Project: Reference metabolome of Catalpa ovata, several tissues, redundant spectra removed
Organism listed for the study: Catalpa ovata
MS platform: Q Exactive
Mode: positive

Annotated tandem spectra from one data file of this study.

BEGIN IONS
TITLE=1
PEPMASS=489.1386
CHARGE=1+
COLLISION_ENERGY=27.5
71.050 3
81.034 3
89.039 9 C7H5+
95.050 3
97.029 6 C5H5O2+
99.045 4
107.049 4 C7H7O+
117.034 10 C8H5O+
123.044 17 C7H7O2+
133.028 3
135.044 20 C8H7O2+
137.060 5 C8H9O2+
139.039 3
145.028 13 C9H5O2+
151.039 4 C8H7O3+
153.055 46 C8H9O3+
163.039 100 C9H7O3+
165.055 3
167.034 3
177.055 3
181.049 5 C9H9O4+
261.076 5 C14H13O5+
273.076 3
291.086 5 C15H15O6+
END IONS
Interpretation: Ion formula probably C24H25O11+.

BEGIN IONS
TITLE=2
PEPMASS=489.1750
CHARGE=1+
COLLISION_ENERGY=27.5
69.034 8 C4H5O+
79.055 12 C6H7+
81.034 9 C5H5O+
81.070 13 C6H9+
85.029 9 C4H5O2+
91.055 15 C7H7+
93.070 29 C7H9+
95.050 6 C6H7O+
95.086 9 C7H11+
97.029 7 C5H5O2+
105.070 29 C8H9+
107.086 7 C8H11+
109.101 8 C8H13+
119.086 13 C9H11+
121.065 7 C8H9O+
121.101 100 C9H13+
123.044 10 C7H7O2+
123.080 10 C8H11O+
127.039 6 C6H7O3+
133.028 9 C8H5O2+
135.044 6 C8H7O2+
137.060 9 C8H9O2+
147.044 9 C9H7O2+
149.096 83 C10H13O+
163.039 20 C9H7O3+
179.034 52 C9H7O4+
191.034 9 C10H7O4+
293.138 10 C16H21O5+
END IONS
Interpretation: Ion formula probably C25H29O10+.

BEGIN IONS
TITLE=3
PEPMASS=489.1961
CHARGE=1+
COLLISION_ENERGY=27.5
55.055 3
59.050 3
67.055 18 C5H7+
69.034 5 C4H5O+
71.050 4
81.034 5 C5H5O+
81.070 9 C6H9+
85.029 8 C4H5O2+
91.055 5 C7H7+
93.070 3
95.050 3
95.086 9 C7H11+
97.029 4 C5H5O2+
99.045 9 C5H7O2+
105.070 4
109.029 6 C6H5O2+
109.065 5 C7H9O+
109.101 88 C8H13+
119.085 3
127.039 7 C6H7O3+
137.060 11 C8H9O2+
137.096 63 C9H13O+
147.044 6 C9H7O2+
163.039 6 C9H7O3+
165.090 4
167.070 4 C9H11O3+
183.102 12 C10H15O3+
241.143 100 C13H21O4+
END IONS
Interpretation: Ion formula C22H33O12+; adduct and structure open.

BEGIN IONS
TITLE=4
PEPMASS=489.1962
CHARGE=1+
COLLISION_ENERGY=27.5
67.055 5 C5H7+
69.034 15 C4H5O+
81.034 9 C5H5O+
81.070 6 C6H9+
83.050 7 C5H7O+
85.029 17 C4H5O2+
87.045 11 C4H7O2+
93.070 5 C7H9+
97.029 5 C5H5O2+
99.044 5 C5H7O2+
109.029 8 C6H5O2+
109.065 8 C7H9O+
109.101 6 C8H13+
111.081 7 C7H11O+
123.044 5 C7H7O2+
123.080 9 C8H11O+
127.039 11 C6H7O3+
131.070 6 C6H11O3+
137.096 16 C9H13O+
141.054 7 C7H9O3+
157.050 7 C7H9O4+
157.086 8 C8H13O3+
163.039 5 C9H7O3+
165.091 10 C10H13O2+
179.106 7 C11H15O2+
197.117 9 C11H17O3+
223.133 5 C13H19O3+
241.143 100 C13H21O4+
END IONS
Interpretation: Ion formula C22H33O12+; adduct and structure open.

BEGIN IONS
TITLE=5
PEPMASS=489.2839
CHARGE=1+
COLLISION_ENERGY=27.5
55.019 14 C3H3O+
55.055 38 C4H7+
67.055 69 C5H7+
69.071 15 C5H9+
79.055 100 C6H7+
81.034 27 C5H5O+
81.070 64 C6H9+
83.050 29 C5H7O+
83.086 18 C6H11+
91.055 84 C7H7+
93.070 84 C7H9+
95.050 31 C6H7O+
95.086 42 C7H11+
105.070 56 C8H9+
107.049 21 C7H7O+
107.086 33 C8H11+
117.070 20 C9H9+
119.086 38 C9H11+
123.081 17 C8H11O+
129.070 21 C10H9+
135.117 16 C10H15+
145.101 28 C11H13+
147.117 34 C11H15+
163.112 29 C11H15O+
171.117 32 C13H15+
189.127 15 C13H17O+
207.138 32 C13H19O2+
489.284 78 C28H41O7+ (precursor)
END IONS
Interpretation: Ion formula probably C28H41O7+.

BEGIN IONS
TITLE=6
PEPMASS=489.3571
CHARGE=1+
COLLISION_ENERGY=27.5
67.055 18 C5H7+
79.055 21 C6H7+
81.070 33 C6H9+
91.055 23 C7H7+
93.070 43 C7H9+
95.086 42 C7H11+
105.070 50 C8H9+
107.086 56 C8H11+
109.101 25 C8H13+
119.086 77 C9H11+
121.101 44 C9H13+
131.085 33 C10H11+
133.101 53 C10H13+
135.117 26 C10H15+
145.101 44 C11H13+
147.117 76 C11H15+
159.117 39 C12H15+
173.132 21 C13H17+
175.147 18
177.163 22 C13H21+
187.148 53 C14H19+
189.164 25 C14H21+
201.164 100 C15H21+
205.159 78 C14H21O+
219.174 19 C15H23O+
407.331 41 C29H43O+ loss of CH6O4
425.341 27 C29H45O2+ loss of CH2O2 + H2O
453.340 22
END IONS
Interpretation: euscaphic acid, CC1CCC2(C(=O)O)CCC3(C)C(=CCC4C5(C)CC(O)C(O)C(C)(C)C5CCC43C)C2C1(C)O or a close isomer (C30H48O5, [M+H]+). Class: Prenol lipids.
Ranked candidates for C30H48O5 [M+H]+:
  euscaphic acid, CC1CCC2(C(=O)O)CCC3(C)C(=CCC4C5(C)CC(O)C(O)C(C)(C)C5CCC43C)C2C1(C)O 48%
  arjunic acid, CC1(C)CCC2(C(=O)O)CCC3(C)C(=CCC4C5(C)CC(O)C(O)C(C)(C)C5CCC43C)C2C1O 7%
  CC(C(=O)O)C1(O)CCC2C3=CCC4C5(C)CC(O)C(O)C(C)(C)C5CCC4(C)C3(C)CCC21C 4%
  CC1(C)CCC2(C(=O)O)CCC3(C)C(=CCC4C5(C)CC(O)C(O)C(C)(C)C5CCC43C)C2(O)C1 4%
  none of these 37%

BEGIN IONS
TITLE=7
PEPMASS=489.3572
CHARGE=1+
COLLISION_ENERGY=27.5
55.055 30 C4H7+
67.055 80 C5H7+
79.055 90 C6H7+
81.070 86 C6H9+
91.055 61 C7H7+
93.070 100 C7H9+
95.086 79 C7H11+
98.985 53
105.070 54 C8H9+
107.086 62 C8H11+
109.101 27 C8H13+
119.086 67 C9H11+
121.101 43 C9H13+
131.085 30 C10H11+
133.101 36 C10H13+
135.117 45 C10H15+
145.101 54 C11H13+
147.117 45 C11H15+
155.010 59
159.117 26 C12H15+
163.112 40 C11H15O+
201.164 29 C15H21+
205.159 32 C14H21O+
227.127 41 C12H19O4+
261.221 29 C18H29O+
335.258 55 C21H35O3+
407.331 33 C29H43O+ loss of CH6O4
425.343 26 C29H45O2+ loss of CH2O2 + H2O
END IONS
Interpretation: Ion formula C30H49O5+; adduct and structure open.

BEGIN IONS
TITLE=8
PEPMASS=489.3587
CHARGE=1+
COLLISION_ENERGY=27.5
55.055 12 C4H7+
67.055 25 C5H7+
69.071 8 C5H9+
79.055 31 C6H7+
80.058 8
81.070 29 C6H9+
91.055 24 C7H7+
92.058 8
93.070 25 C7H9+
94.074 9
95.050 11 C6H7O+
95.086 26 C7H11+
105.070 21 C8H9+
107.086 20 C8H11+
109.101 13 C8H13+
119.086 17 C9H11+
121.101 15 C9H13+
131.085 9 C10H11+
133.101 12 C10H13+
145.101 11 C11H13+
147.117 21 C11H15+
149.132 9 C11H17+
161.132 9 C12H17+
171.116 9 C13H15+
187.148 17 C14H19+
205.159 43 C14H21O+
425.339 8
443.352 100 C29H47O3+ loss of CH2O2
END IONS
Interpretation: Likely formula C30H48O5 ([M+H]+, ion C30H49O5+).

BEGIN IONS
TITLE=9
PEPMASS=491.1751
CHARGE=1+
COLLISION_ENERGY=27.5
69.034 7 C4H5O+
81.034 4 C5H5O+
85.029 12 C4H5O2+
91.055 7 C7H7+
93.070 6 C7H9+
95.050 3
97.029 5 C5H5O2+
105.070 8 C8H9+
121.065 35 C8H9O+
127.039 5 C6H7O3+
131.049 4
133.065 20 C9H9O+
145.050 3
149.060 100 C9H9O2+
167.070 33 C9H11O3+
473.165 5 C21H29O12+ loss of H2O
END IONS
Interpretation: Ion formula C21H31O13+; adduct and structure open.

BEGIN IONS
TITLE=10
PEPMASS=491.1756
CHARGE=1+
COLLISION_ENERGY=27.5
69.034 5 C4H5O+
69.944 6
70.066 4
81.034 3
85.029 7 C4H5O2+
91.055 8 C7H7+
119.049 18 C8H7O+
147.044 100 C9H7O2+
163.039 6 C9H7O3+
168.065 5
309.097 4
END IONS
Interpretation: Likely formula C21H30O13 ([M+H]+, ion C21H31O13+). Class: Fatty Acyls.
Ranked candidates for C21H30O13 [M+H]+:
  O=C(C=Cc1ccc(O)cc1)OCC1OC(OCC(O)C(O)C(O)C(O)CO)C(O)C(O)C1O (in silico) 17%
  none of these 83%

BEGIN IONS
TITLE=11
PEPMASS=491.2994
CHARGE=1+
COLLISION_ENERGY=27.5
55.055 32 C4H7+
67.055 76 C5H7+
69.071 22 C5H9+
79.055 80 C6H7+
81.034 55 C5H5O+
81.070 75 C6H9+
83.050 20 C5H7O+
83.086 30 C6H11+
91.055 100 C7H7+
93.070 73 C7H9+
95.050 36 C6H7O+
95.086 44 C7H11+
98.984 19
105.070 55 C8H9+
107.086 27 C8H11+
119.086 34 C9H11+
129.070 27 C10H9+
133.101 24 C10H13+
147.117 38 C11H15+
155.010 20
171.117 28 C13H15+
193.122 29 C12H17O2+
207.137 23 C13H19O2+
211.132 21 C12H19O3+
267.159 19 C15H23O4+
281.174 21 C16H25O4+
473.290 38 C28H41O6+ loss of H2O
491.302 39 C28H43O7+ (precursor)
END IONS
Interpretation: Ion formula C28H43O7+; adduct and structure open.

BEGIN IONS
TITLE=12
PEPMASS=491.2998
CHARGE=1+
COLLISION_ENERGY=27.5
55.055 51 C4H7+
67.055 74 C5H7+
79.055 85 C6H7+
81.034 57 C5H5O+
81.070 68 C6H9+
83.050 28 C5H7O+
83.086 35 C6H11+
91.055 100 C7H7+
93.070 90 C7H9+
95.050 44 C6H7O+
95.086 39 C7H11+
105.070 58 C8H9+
107.049 21 C7H7O+
107.086 31 C8H11+
117.070 30 C9H9+
119.086 42 C9H11+
129.070 24 C10H9+
131.085 21 C10H11+
133.101 21 C10H13+
135.116 23 C10H15+
145.101 28 C11H13+
147.117 29 C11H15+
163.112 29 C11H15O+
171.116 20 C13H15+
193.122 25 C12H17O2+
207.137 21 C13H19O2+
227.127 25 C12H19O4+
473.290 37 C28H41O6+ loss of H2O
END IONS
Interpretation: Ion formula C28H43O7+; adduct and structure open.
